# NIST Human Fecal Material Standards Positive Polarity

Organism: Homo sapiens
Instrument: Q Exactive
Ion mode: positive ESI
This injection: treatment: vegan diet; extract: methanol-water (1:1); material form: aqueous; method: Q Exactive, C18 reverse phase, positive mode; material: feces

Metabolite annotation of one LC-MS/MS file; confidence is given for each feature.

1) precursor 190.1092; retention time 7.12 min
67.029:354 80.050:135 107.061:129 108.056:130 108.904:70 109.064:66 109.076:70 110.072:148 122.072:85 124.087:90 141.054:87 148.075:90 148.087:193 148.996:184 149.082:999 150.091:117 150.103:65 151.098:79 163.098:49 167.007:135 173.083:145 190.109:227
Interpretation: The ion is C9H12N5+.
Annotated peaks: 190.109 = precursor; 173.083 = C9H9N4+; 163.098 = C8H11N4+; 151.098 = C7H11N4+; 150.103 = C8H12N3+; 150.091 = C7H10N4+•; 149.082 = C7H9N4+; 148.087 = C8H10N3+; 124.087 = C6H10N3+; 122.072 = C6H8N3+; 110.072 = C5H8N3+; 109.076 = C6H9N2+; 108.056 = C5H6N3+; 107.061 = C6H7N2+; 80.050 = C5H6N+; 67.029 = C3H3N2+

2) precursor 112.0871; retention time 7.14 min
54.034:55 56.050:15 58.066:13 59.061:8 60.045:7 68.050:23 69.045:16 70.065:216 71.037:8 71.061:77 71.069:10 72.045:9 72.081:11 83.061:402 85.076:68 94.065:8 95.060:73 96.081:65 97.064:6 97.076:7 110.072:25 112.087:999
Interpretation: The ion is C5H10N3+.
Annotated peaks: 112.087 = precursor; 95.060 = C5H7N2+; 85.076 = C4H9N2+; 83.061 = C4H7N2+; 71.061 = C3H7N2+; 70.065 = C4H8N+; 69.045 = C3H5N2+; 68.050 = C4H6N+; 54.034 = C3H4N+

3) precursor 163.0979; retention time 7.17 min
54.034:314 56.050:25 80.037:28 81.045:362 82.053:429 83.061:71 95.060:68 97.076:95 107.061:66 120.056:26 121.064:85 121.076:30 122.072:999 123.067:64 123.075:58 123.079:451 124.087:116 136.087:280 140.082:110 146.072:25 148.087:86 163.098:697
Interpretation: The ion is C8H11N4+.
Annotated peaks: 163.098 = precursor; 136.087 = C7H10N3+; 124.087 = C6H10N3+; 123.079 = C6H9N3+•; 123.067 = C5H7N4+; 122.072 = C6H8N3+; 107.061 = C6H7N2+; 97.076 = C5H9N2+; 95.060 = C5H7N2+; 83.061 = C4H7N2+; 81.045 = C4H5N2+; 54.034 = C3H4N+

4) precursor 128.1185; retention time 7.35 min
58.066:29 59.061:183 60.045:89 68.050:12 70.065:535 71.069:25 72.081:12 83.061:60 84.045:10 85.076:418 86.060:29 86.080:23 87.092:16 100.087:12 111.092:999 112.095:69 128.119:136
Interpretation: The ion is C6H14N3+.
Chance of each structure for C6H13N3 [M+H]+: 2-(2-methyl-4,5-dihydroimidazol-1-yl)ethanamine, CC1=NCCN1CCN (0.10); something else (0.90)
Annotated peaks: 128.119 = precursor; 111.092 = C6H11N2+; 85.076 = C4H9N2+; 83.061 = C4H7N2+; 70.065 = C4H8N+; 59.061 = C2H7N2+

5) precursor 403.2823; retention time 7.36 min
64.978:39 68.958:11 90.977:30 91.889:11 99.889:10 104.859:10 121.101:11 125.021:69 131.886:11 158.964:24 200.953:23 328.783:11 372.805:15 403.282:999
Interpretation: Unassigned.
